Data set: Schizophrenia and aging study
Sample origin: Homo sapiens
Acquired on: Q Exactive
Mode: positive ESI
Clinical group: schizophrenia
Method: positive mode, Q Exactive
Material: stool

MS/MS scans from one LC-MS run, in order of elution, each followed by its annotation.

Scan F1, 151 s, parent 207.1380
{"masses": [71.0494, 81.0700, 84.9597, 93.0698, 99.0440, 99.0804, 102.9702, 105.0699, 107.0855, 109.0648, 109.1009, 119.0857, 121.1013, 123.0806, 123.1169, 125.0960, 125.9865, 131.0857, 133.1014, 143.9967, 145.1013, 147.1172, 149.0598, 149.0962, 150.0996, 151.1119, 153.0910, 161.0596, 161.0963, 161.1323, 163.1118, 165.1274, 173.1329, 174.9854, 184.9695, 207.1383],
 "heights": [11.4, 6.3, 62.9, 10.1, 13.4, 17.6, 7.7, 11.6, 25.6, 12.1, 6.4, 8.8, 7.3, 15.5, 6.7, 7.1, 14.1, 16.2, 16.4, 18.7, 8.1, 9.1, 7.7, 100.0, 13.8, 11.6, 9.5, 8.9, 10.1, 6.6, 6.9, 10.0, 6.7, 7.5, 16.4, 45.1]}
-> The ion is C13H19O2+.
Peak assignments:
- m/z 71.0494 C4H7O+
- m/z 81.0700 C6H9+
- m/z 93.0698 C7H9+
- m/z 99.0440 C5H7O2+
- m/z 99.0804 C6H11O+
- m/z 105.0699 C8H9+
- m/z 107.0855 C8H11+
- m/z 109.0648 C7H9O+ loss of C6H10O
- m/z 109.1009 C8H13+ loss of C5H6O2
- m/z 119.0857 C9H11+ loss of C4H8O2
- m/z 121.1013 C9H13+ loss of C4H6O2
- m/z 123.0806 C8H11O+ loss of C5H8O
- m/z 123.1169 C9H15+ loss of C4H4O2
- m/z 125.0960 C8H13O+ loss of C5H6O
- m/z 131.0857 C10H11+ loss of C3H8O2
- m/z 133.1014 C10H13+ loss of C3H6O2
- m/z 145.1013 C11H13+ loss of C2H6O2
- m/z 147.1172 C11H15+ loss of C2H4O2
- m/z 149.0598 C9H9O2+ loss of C4H10
- m/z 149.0962 C10H13O+ loss of C3H6O
- m/z 151.1119 C10H15O+ loss of C3H4O
- m/z 153.0910 C9H13O2+ loss of C4H6
- m/z 161.0963 C11H13O+ loss of C2H6O
- m/z 161.1323 C12H17+ loss of CH2O2
- m/z 163.1118 C11H15O+ loss of C2H4O
- m/z 165.1274 C11H17O+ loss of C2H2O
- m/z 207.1383 C13H19O2+ (precursor)

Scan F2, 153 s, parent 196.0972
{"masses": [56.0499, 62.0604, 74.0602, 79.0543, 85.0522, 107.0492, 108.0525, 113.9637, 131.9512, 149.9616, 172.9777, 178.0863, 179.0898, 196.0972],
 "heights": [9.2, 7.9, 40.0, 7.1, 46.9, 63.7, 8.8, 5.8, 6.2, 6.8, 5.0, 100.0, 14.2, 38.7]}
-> The ion is C10H14NO3+.
Peak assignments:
- m/z 56.0499 C3H6N+
- m/z 62.0604 C2H8NO+
- m/z 74.0602 C3H8NO+
- m/z 79.0543 C6H7+
- m/z 107.0492 C7H7O+ loss of C3H7NO2
- m/z 178.0863 C10H12NO2+ loss of H2O
- m/z 196.0972 C10H14NO3+ (precursor)
Structure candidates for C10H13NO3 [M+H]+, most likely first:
- N-(2-hydroxyethyl)-2-phenoxyacetamide, O=C(COc1ccccc1)NCCO, p=20%
- something else, p=80%

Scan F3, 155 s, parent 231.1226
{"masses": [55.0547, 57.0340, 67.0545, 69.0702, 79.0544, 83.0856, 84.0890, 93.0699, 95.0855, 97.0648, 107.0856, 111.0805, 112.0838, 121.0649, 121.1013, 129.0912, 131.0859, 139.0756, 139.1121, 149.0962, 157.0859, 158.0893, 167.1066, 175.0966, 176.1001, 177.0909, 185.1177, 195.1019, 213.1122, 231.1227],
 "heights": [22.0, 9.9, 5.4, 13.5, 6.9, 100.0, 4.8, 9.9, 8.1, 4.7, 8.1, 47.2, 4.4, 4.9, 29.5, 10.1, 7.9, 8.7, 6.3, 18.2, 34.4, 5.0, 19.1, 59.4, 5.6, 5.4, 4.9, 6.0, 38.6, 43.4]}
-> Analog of Suberyl glycine (O=C(O)CCCCCCC(=O)NCC(=O)O); mass difference -0.9952, +CH -N. Likely C11H18O5, observed as [M+H]+. The formula is firmer than the structure.
Peak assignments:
- m/z 55.0547 C4H7+
- m/z 67.0545 C5H7+
- m/z 69.0702 C5H9+
- m/z 79.0544 C6H7+
- m/z 83.0856 C6H11+
- m/z 93.0699 C7H9+
- m/z 95.0855 C7H11+
- m/z 97.0648 C6H9O+
- m/z 111.0805 C7H11O+
- m/z 121.0649 C8H9O+
- m/z 129.0912 C7H13O2+
- m/z 139.0756 C8H11O2+ loss of C3H8O3
- m/z 139.1121 C9H15O+ loss of C2H4O4
- m/z 149.0962 C10H13O+ loss of CH6O4
- m/z 157.0859 C8H13O3+ loss of C3H6O2
- m/z 167.1066 C10H15O2+ loss of CH2O2 + H2O
- m/z 175.0966 C8H15O4+ loss of C3H4O
- m/z 185.1177 C10H17O3+ loss of CH2O2
- m/z 195.1019 C11H15O3+ loss of 2 H2O
- m/z 213.1122 C11H17O4+ loss of H2O
- m/z 231.1227 C11H19O5+ (precursor)

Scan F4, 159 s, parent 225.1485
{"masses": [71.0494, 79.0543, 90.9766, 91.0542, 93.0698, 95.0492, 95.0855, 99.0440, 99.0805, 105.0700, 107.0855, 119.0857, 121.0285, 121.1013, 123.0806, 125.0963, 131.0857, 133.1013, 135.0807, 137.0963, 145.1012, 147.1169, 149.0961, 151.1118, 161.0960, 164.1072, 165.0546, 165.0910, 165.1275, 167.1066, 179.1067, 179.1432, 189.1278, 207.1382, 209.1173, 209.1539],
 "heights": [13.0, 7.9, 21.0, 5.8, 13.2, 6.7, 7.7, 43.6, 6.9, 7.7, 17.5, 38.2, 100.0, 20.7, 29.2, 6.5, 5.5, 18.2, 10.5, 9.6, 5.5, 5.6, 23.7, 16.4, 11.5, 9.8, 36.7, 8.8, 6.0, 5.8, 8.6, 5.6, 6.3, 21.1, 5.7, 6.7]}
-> The ion is C13H21O3+.
Peak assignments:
- m/z 71.0494 C4H7O+
- m/z 79.0543 C6H7+
- m/z 91.0542 C7H7+
- m/z 93.0698 C7H9+
- m/z 95.0492 C6H7O+
- m/z 95.0855 C7H11+
- m/z 99.0440 C5H7O2+
- m/z 99.0805 C6H11O+
- m/z 105.0700 C8H9+
- m/z 107.0855 C8H11+
- m/z 119.0857 C9H11+
- m/z 121.0285 C7H5O2+
- m/z 121.1013 C9H13+
- m/z 123.0806 C8H11O+
- m/z 125.0963 C8H13O+
- m/z 131.0857 C10H11+ loss of C3H10O3
- m/z 133.1013 C10H13+ loss of C3H8O3
- m/z 135.0807 C9H11O+ loss of C4H10O2
- m/z 137.0963 C9H13O+ loss of C4H8O2
- m/z 145.1012 C11H13+ loss of C2H8O3
- m/z 147.1169 C11H15+ loss of C2H6O3
- m/z 149.0961 C10H13O+ loss of C3H8O2
- m/z 151.1118 C10H15O+ loss of C3H6O2
- m/z 161.0960 C11H13O+ loss of C2H8O2
- m/z 165.0910 C10H13O2+ loss of C3H8O
- m/z 165.1275 C11H17O+ loss of C2H4O2
- m/z 167.1066 C10H15O2+ loss of C3H6O
- m/z 179.1067 C11H15O2+ loss of C2H6O
- m/z 179.1432 C12H19O+ loss of CH2O2
- m/z 189.1278 C13H17O+ loss of 2 H2O
- m/z 207.1382 C13H19O2+ loss of H2O
- m/z 209.1173 C12H17O3+ loss of CH4

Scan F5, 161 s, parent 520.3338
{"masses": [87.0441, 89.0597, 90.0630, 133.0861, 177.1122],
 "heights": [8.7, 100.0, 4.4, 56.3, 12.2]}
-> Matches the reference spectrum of undecaethylene glycol. Formula C22H46O12, ion [M+NH4]+, structure OCCOCCOCCOCCOCCOCCOCCOCCOCCOCCOCCO. Compound class: Organooxygen compounds.
Peak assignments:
- m/z 87.0441 C4H7O2+
- m/z 89.0597 C4H9O2+
- m/z 133.0861 C6H13O3+
- m/z 177.1122 C8H17O4+

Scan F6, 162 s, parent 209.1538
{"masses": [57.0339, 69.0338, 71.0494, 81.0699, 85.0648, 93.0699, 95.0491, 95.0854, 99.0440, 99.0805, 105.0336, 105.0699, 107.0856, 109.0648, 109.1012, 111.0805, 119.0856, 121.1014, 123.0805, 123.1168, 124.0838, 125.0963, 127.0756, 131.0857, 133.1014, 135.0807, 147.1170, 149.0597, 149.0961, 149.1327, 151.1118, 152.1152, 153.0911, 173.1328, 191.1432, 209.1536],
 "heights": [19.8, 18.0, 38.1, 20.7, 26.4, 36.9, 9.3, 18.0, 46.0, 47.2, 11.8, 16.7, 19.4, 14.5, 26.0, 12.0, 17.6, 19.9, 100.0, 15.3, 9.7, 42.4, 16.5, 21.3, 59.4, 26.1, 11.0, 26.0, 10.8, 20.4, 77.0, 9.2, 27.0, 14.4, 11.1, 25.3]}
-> The ion is C13H21O2+.
Peak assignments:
- m/z 57.0339 C3H5O+
- m/z 69.0338 C4H5O+
- m/z 71.0494 C4H7O+
- m/z 81.0699 C6H9+
- m/z 85.0648 C5H9O+
- m/z 93.0699 C7H9+
- m/z 95.0491 C6H7O+
- m/z 95.0854 C7H11+
- m/z 99.0440 C5H7O2+
- m/z 99.0805 C6H11O+
- m/z 105.0336 C7H5O+
- m/z 105.0699 C8H9+
- m/z 107.0856 C8H11+
- m/z 109.0648 C7H9O+
- m/z 109.1012 C8H13+
- m/z 111.0805 C7H11O+ loss of C6H10O
- m/z 119.0856 C9H11+ loss of C4H10O2
- m/z 121.1014 C9H13+ loss of C4H8O2
- m/z 123.0805 C8H11O+ loss of C5H10O
- m/z 123.1168 C9H15+ loss of C4H6O2
- m/z 125.0963 C8H13O+ loss of C5H8O
- m/z 127.0756 C7H11O2+ loss of C6H10
- m/z 131.0857 C10H11+ loss of C3H10O2
- m/z 133.1014 C10H13+ loss of C3H8O2
- m/z 135.0807 C9H11O+ loss of C4H10O
- m/z 147.1170 C11H15+ loss of C2H6O2
- m/z 149.0961 C10H13O+ loss of C3H8O
- m/z 149.1327 C11H17+ loss of C2H4O2
- m/z 151.1118 C10H15O+ loss of C3H6O
- m/z 153.0911 C9H13O2+ loss of C4H8
- m/z 173.1328 C13H17+ loss of 2 H2O
- m/z 191.1432 C13H19O+ loss of H2O
- m/z 209.1536 C13H21O2+ (precursor)

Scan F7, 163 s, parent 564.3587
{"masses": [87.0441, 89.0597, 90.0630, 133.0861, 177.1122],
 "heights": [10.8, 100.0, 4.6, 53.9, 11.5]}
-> dodecaethylene glycol, C24H50O13, [M+NH4]+, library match (level 2). SMILES C(COCCOCCOCCOCCOCCOCCO)OCCOCCOCCOCCOCCO. (Organooxygen compounds).
Peak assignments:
- m/z 87.0441 C4H7O2+
- m/z 89.0597 C4H9O2+
- m/z 133.0861 C6H13O3+
- m/z 177.1122 C8H17O4+

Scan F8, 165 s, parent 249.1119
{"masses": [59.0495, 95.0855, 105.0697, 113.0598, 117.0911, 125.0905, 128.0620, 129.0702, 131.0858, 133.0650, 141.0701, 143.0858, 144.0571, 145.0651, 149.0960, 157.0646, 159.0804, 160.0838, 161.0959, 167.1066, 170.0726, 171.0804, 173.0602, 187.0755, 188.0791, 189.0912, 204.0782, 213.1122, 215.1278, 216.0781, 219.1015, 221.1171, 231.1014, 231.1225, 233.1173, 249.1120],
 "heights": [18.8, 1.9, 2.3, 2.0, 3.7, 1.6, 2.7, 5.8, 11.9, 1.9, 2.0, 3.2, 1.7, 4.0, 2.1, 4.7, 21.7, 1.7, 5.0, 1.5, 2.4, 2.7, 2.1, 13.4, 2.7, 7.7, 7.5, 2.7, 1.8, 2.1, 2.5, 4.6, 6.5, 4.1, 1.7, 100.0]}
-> The ion is C14H17O4+.
Peak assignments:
- m/z 59.0495 C3H7O+
- m/z 95.0855 C7H11+
- m/z 105.0697 C8H9+
- m/z 113.0598 C6H9O2+
- m/z 117.0911 C6H13O2+
- m/z 128.0620 C10H8+•
- m/z 129.0702 C10H9+
- m/z 131.0858 C10H11+
- m/z 133.0650 C9H9O+
- m/z 141.0701 C11H9+
- m/z 143.0858 C11H11+
- m/z 145.0651 C10H9O+
- m/z 149.0960 C10H13O+
- m/z 157.0646 C11H9O+ loss of C3H8O3
- m/z 159.0804 C11H11O+ loss of C3H6O3
- m/z 161.0959 C11H13O+ loss of C3H4O3
- m/z 167.1066 C10H15O2+ loss of C4H2O2
- m/z 170.0726 C12H10O+•
- m/z 171.0804 C12H11O+ loss of C2H6O3
- m/z 173.0602 C11H9O2+ loss of C3H8O2
- m/z 187.0755 C12H11O2+ loss of C2H6O2
- m/z 189.0912 C12H13O2+ loss of C2H4O2
- m/z 204.0782 C12H12O3+•
- m/z 219.1015 C13H15O3+ loss of CH2O
- m/z 221.1171 C13H17O3+ loss of CO
- m/z 231.1014 C14H15O3+ loss of H2O
- m/z 249.1120 C14H17O4+ (precursor)

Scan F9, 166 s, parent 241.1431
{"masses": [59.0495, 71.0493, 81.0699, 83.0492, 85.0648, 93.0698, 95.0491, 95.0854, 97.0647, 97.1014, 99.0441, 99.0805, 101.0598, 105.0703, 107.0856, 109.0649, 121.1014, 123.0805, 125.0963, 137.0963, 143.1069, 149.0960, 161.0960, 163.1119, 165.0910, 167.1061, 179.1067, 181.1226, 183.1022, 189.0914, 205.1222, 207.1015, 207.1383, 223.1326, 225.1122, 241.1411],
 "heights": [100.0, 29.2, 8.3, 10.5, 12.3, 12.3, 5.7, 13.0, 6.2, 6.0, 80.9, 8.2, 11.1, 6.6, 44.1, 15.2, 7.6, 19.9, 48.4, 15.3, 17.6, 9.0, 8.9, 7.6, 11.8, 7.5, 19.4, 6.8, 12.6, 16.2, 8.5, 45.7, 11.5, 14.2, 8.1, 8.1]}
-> The ion is C13H21O4+.
Peak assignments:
- m/z 59.0495 C3H7O+
- m/z 71.0493 C4H7O+
- m/z 81.0699 C6H9+
- m/z 83.0492 C5H7O+
- m/z 85.0648 C5H9O+
- m/z 93.0698 C7H9+
- m/z 95.0491 C6H7O+
- m/z 95.0854 C7H11+
- m/z 97.0647 C6H9O+
- m/z 97.1014 C7H13+
- m/z 99.0441 C5H7O2+
- m/z 99.0805 C6H11O+
- m/z 101.0598 C5H9O2+
- m/z 105.0703 C8H9+
- m/z 107.0856 C8H11+
- m/z 109.0649 C7H9O+
- m/z 121.1014 C9H13+
- m/z 123.0805 C8H11O+
- m/z 125.0963 C8H13O+
- m/z 137.0963 C9H13O+
- m/z 143.1069 C8H15O2+ loss of C5H6O2
- m/z 149.0960 C10H13O+ loss of C3H8O3
- m/z 161.0960 C11H13O+ loss of C2H8O3
- m/z 163.1119 C11H15O+ loss of C2H6O3
- m/z 165.0910 C10H13O2+ loss of C3H8O2
- m/z 167.1061 C10H15O2+ loss of C3H6O2
- m/z 179.1067 C11H15O2+ loss of C2H6O2
- m/z 181.1226 C11H17O2+ loss of C2H4O2
- m/z 183.1022 C10H15O3+ loss of C3H6O
- m/z 189.0914 C12H13O2+ loss of CH8O2
- m/z 205.1222 C13H17O2+ loss of 2 H2O
- m/z 207.1015 C12H15O3+ loss of CH6O
- m/z 223.1326 C13H19O3+ loss of H2O
- m/z 225.1122 C12H17O4+ loss of CH4
- m/z 241.1411 C13H21O4+ (precursor)

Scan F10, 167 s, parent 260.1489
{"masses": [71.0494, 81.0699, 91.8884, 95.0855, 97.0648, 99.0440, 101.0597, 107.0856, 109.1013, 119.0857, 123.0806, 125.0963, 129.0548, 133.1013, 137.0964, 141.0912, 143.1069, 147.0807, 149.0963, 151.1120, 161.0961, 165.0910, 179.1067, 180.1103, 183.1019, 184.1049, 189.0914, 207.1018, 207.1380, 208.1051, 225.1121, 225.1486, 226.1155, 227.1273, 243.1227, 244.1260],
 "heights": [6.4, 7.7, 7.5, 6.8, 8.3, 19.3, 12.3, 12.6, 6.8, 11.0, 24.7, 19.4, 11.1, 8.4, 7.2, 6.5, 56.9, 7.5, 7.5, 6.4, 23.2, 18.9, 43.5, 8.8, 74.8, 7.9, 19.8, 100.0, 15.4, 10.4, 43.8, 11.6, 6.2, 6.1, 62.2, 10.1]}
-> C12H22NO5+; most likely C12H18O5 as [M+NH4]+. No structure assigned.
Peak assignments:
- m/z 71.0494 C4H7O+
- m/z 81.0699 C6H9+
- m/z 95.0855 C7H11+
- m/z 97.0648 C6H9O+
- m/z 99.0440 C5H7O2+
- m/z 101.0597 C5H9O2+
- m/z 107.0856 C8H11+
- m/z 109.1013 C8H13+
- m/z 119.0857 C9H11+
- m/z 123.0806 C8H11O+
- m/z 125.0963 C8H13O+
- m/z 129.0548 C6H9O3+
- m/z 133.1013 C10H13+
- m/z 137.0964 C9H13O+
- m/z 141.0912 C8H13O2+
- m/z 143.1069 C8H15O2+
- m/z 147.0807 C10H11O+
- m/z 149.0963 C10H13O+
- m/z 151.1120 C10H15O+
- m/z 161.0961 C11H13O+ loss of CH9NO4
- m/z 165.0910 C10H13O2+ loss of C2H9NO3
- m/z 179.1067 C11H15O2+ loss of CH7NO3
- m/z 183.1019 C10H15O3+ loss of C2H7NO2
- m/z 189.0914 C12H13O2+ loss of H9NO3
- m/z 207.1018 C12H15O3+ loss of 2 H2O + NH3
- m/z 225.1121 C12H17O4+ loss of H2O + NH3
- m/z 243.1227 C12H19O5+ loss of NH3

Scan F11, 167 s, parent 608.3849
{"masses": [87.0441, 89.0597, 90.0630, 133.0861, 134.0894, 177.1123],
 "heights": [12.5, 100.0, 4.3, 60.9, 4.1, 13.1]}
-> [M+NH4]+ of C26H54O14. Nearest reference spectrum HO-PEG13-OH, OCCOCCOCCOCCOCCOCCOCCOCCOCCOCCOCCOCCOCCO; the fit is partial, so an isomer is as likely.
Peak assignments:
- m/z 87.0441 C4H7O2+
- m/z 89.0597 C4H9O2+
- m/z 133.0861 C6H13O3+
- m/z 177.1123 C8H17O4+

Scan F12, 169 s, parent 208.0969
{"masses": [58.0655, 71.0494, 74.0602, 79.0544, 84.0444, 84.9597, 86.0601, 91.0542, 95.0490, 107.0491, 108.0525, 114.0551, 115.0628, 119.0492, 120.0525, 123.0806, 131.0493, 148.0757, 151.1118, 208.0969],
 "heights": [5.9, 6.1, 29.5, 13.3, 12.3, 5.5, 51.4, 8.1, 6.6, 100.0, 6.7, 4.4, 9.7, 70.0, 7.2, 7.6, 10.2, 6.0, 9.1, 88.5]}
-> The ion is C11H14NO3+.
Peak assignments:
- m/z 58.0655 C3H8N+
- m/z 71.0494 C4H7O+
- m/z 74.0602 C3H8NO+
- m/z 79.0544 C6H7+
- m/z 84.0444 C4H6NO+
- m/z 86.0601 C4H8NO+
- m/z 91.0542 C7H7+
- m/z 95.0490 C6H7O+
- m/z 107.0491 C7H7O+
- m/z 114.0551 C5H8NO2+ loss of C6H6O
- m/z 119.0492 C8H7O+ loss of C3H7NO2
- m/z 123.0806 C8H11O+ loss of C3H3NO2
- m/z 131.0493 C9H7O+ loss of C2H7NO2
- m/z 148.0757 C9H10NO+ loss of C2H4O2
- m/z 208.0969 C11H14NO3+ (precursor)

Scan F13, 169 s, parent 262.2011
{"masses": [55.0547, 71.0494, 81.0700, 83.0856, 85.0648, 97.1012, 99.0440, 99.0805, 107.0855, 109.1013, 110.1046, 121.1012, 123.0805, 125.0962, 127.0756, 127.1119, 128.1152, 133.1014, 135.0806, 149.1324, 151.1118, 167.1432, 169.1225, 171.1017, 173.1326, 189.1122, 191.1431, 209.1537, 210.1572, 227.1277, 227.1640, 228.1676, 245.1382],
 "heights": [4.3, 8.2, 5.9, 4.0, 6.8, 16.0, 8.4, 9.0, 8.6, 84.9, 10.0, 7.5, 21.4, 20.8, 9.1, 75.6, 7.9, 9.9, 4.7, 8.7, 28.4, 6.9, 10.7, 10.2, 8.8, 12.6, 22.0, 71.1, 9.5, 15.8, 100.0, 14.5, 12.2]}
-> C13H28NO4+; most likely C13H24O4 as [M+NH4]+. No structure assigned.
Peak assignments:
- m/z 55.0547 C4H7+
- m/z 71.0494 C4H7O+
- m/z 81.0700 C6H9+
- m/z 83.0856 C6H11+
- m/z 85.0648 C5H9O+
- m/z 97.1012 C7H13+
- m/z 99.0440 C5H7O2+
- m/z 99.0805 C6H11O+
- m/z 107.0855 C8H11+
- m/z 109.1013 C8H13+
- m/z 121.1012 C9H13+
- m/z 123.0805 C8H11O+
- m/z 125.0962 C8H13O+
- m/z 127.0756 C7H11O2+
- m/z 127.1119 C8H15O+
- m/z 133.1014 C10H13+
- m/z 135.0806 C9H11O+
- m/z 149.1324 C11H17+
- m/z 151.1118 C10H15O+
- m/z 167.1432 C11H19O+ loss of C2H9NO3
- m/z 169.1225 C10H17O2+ loss of C3H11NO2
- m/z 173.1326 C13H17+ loss of H11NO4
- m/z 189.1122 C9H17O4+ loss of C4H11N
- m/z 191.1431 C13H19O+ loss of H9NO3
- m/z 209.1537 C13H21O2+ loss of 2 H2O + NH3
- m/z 227.1640 C13H23O3+ loss of H2O + NH3
Structure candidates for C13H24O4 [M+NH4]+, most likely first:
- CC(=O)CCC(O)C1(C)CCC(C(C)(C)O)O1, p=11%
- something else, p=89%

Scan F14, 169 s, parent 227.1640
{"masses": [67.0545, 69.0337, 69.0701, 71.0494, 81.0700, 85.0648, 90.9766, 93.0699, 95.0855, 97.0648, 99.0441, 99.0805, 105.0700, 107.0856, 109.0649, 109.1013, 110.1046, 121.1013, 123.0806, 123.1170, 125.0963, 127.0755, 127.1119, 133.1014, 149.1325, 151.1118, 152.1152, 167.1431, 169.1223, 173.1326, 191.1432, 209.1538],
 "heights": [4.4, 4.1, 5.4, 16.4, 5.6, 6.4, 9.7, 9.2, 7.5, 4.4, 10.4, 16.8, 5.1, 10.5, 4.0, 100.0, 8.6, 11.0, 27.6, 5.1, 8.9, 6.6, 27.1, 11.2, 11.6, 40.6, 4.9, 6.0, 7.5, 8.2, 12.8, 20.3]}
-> The ion is C13H23O3+.
Peak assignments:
- m/z 67.0545 C5H7+
- m/z 69.0337 C4H5O+
- m/z 69.0701 C5H9+
- m/z 71.0494 C4H7O+
- m/z 81.0700 C6H9+
- m/z 85.0648 C5H9O+
- m/z 93.0699 C7H9+
- m/z 95.0855 C7H11+
- m/z 97.0648 C6H9O+
- m/z 99.0441 C5H7O2+
- m/z 99.0805 C6H11O+
- m/z 105.0700 C8H9+
- m/z 107.0856 C8H11+
- m/z 109.0649 C7H9O+
- m/z 109.1013 C8H13+
- m/z 121.1013 C9H13+
- m/z 123.0806 C8H11O+
- m/z 123.1170 C9H15+
- m/z 125.0963 C8H13O+
- m/z 127.0755 C7H11O2+
- m/z 127.1119 C8H15O+
- m/z 133.1014 C10H13+ loss of C3H10O3
- m/z 149.1325 C11H17+ loss of C2H6O3
- m/z 151.1118 C10H15O+ loss of C3H8O2
- m/z 167.1431 C11H19O+ loss of C2H4O2
- m/z 169.1223 C10H17O2+ loss of C3H6O
- m/z 173.1326 C13H17+ loss of 3 H2O
- m/z 191.1432 C13H19O+ loss of 2 H2O
- m/z 209.1538 C13H21O2+ loss of H2O

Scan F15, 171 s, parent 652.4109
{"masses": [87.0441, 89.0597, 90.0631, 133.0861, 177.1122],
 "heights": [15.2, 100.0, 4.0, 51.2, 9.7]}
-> Formula C28H58O15, ion [M+NH4]+. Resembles HO-PEG14-OH (OCCOCCOCCOCCOCCOCCOCCOCCOCCOCCOCCOCCOCCOCCO) but not peak for peak; possibly an isomer.
Peak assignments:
- m/z 87.0441 C4H7O2+
- m/z 89.0597 C4H9O2+
- m/z 133.0861 C6H13O3+
- m/z 177.1122 C8H17O4+

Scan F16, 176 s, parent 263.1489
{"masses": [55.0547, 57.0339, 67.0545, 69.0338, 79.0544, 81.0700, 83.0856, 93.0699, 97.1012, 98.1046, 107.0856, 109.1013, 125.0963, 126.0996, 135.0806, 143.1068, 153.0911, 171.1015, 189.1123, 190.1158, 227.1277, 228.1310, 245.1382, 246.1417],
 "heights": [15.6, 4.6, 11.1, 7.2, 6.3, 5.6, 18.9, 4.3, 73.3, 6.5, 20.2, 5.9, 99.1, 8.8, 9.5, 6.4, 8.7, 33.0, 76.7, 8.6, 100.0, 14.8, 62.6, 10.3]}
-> [M+H]+ of C12H22O6. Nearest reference: MG 9:1;O2; the fit is partial. Only the carbons, unsaturation and extra oxygens of the chain are known. (monoacylglycerol).
Peak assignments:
- m/z 55.0547 C4H7+
- m/z 57.0339 C3H5O+
- m/z 67.0545 C5H7+
- m/z 69.0338 C4H5O+
- m/z 79.0544 C6H7+
- m/z 81.0700 C6H9+
- m/z 83.0856 C6H11+
- m/z 93.0699 C7H9+
- m/z 97.1012 C7H13+
- m/z 107.0856 C8H11+
- m/z 109.1013 C8H13+
- m/z 125.0963 C8H13O+
- m/z 135.0806 C9H11O+
- m/z 143.1068 C8H15O2+
- m/z 153.0911 C9H13O2+
- m/z 171.1015 C9H15O3+ loss of C3H8O3
- m/z 189.1123 C9H17O4+ loss of C3H6O2
- m/z 227.1277 C12H19O4+ loss of 2 H2O
- m/z 245.1382 C12H21O5+ loss of H2O

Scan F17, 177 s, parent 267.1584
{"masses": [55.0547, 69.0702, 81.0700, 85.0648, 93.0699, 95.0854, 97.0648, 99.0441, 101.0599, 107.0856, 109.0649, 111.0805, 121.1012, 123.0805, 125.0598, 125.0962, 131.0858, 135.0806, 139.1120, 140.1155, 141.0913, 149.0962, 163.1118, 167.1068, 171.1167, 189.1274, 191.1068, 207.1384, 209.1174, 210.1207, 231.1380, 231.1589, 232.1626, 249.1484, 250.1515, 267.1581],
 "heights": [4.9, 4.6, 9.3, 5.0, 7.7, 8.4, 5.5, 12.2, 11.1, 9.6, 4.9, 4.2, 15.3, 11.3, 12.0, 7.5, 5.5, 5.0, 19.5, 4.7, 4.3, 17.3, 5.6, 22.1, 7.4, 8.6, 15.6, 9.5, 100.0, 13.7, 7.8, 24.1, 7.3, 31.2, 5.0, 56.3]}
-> The ion is C15H23O4+.
Peak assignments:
- m/z 55.0547 C4H7+
- m/z 69.0702 C5H9+
- m/z 81.0700 C6H9+
- m/z 85.0648 C5H9O+
- m/z 93.0699 C7H9+
- m/z 95.0854 C7H11+
- m/z 97.0648 C6H9O+
- m/z 99.0441 C5H7O2+
- m/z 101.0599 C5H9O2+
- m/z 107.0856 C8H11+
- m/z 109.0649 C7H9O+
- m/z 111.0805 C7H11O+
- m/z 121.1012 C9H13+
- m/z 123.0805 C8H11O+
- m/z 125.0598 C7H9O2+
- m/z 125.0962 C8H13O+
- m/z 131.0858 C10H11+
- m/z 135.0806 C9H11O+
- m/z 139.1120 C9H15O+
- m/z 141.0913 C8H13O2+
- m/z 149.0962 C10H13O+
- m/z 163.1118 C11H15O+
- m/z 167.1068 C10H15O2+
- m/z 171.1167 C13H15+ loss of C2H8O4
- m/z 189.1274 C13H17O+ loss of C2H6O3
- m/z 191.1068 C12H15O2+ loss of C3H8O2
- m/z 207.1384 C13H19O2+ loss of C2H4O2
- m/z 209.1174 C12H17O3+ loss of C3H6O
- m/z 231.1380 C15H19O2+ loss of 2 H2O
- m/z 249.1484 C15H21O3+ loss of H2O
- m/z 267.1581 C15H23O4+ (precursor)

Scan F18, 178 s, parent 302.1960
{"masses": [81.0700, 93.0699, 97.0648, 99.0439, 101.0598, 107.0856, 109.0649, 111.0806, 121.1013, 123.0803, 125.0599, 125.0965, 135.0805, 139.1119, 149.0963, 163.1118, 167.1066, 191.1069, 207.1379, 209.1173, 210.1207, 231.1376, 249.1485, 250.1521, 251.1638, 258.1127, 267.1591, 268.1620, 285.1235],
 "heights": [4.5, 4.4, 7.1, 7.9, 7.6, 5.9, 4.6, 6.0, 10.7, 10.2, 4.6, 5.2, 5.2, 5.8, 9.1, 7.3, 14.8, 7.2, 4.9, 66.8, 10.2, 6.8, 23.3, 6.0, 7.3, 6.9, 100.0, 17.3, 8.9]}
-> C15H28NO5+; most likely C15H24O5 as [M+NH4]+. No structure assigned.
Peak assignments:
- m/z 81.0700 C6H9+
- m/z 93.0699 C7H9+
- m/z 97.0648 C6H9O+
- m/z 99.0439 C5H7O2+
- m/z 101.0598 C5H9O2+
- m/z 107.0856 C8H11+
- m/z 109.0649 C7H9O+
- m/z 111.0806 C7H11O+
- m/z 121.1013 C9H13+
- m/z 123.0803 C8H11O+
- m/z 125.0599 C7H9O2+
- m/z 125.0965 C8H13O+
- m/z 135.0805 C9H11O+
- m/z 139.1119 C9H15O+
- m/z 149.0963 C10H13O+
- m/z 163.1118 C11H15O+
- m/z 167.1066 C10H15O2+
- m/z 191.1069 C12H15O2+
- m/z 207.1379 C13H19O2+ loss of C2H9NO3
- m/z 209.1173 C12H17O3+ loss of C3H11NO2
- m/z 231.1376 C15H19O2+ loss of H9NO3
- m/z 249.1485 C15H21O3+ loss of 2 H2O + NH3
- m/z 267.1591 C15H23O4+ loss of H2O + NH3
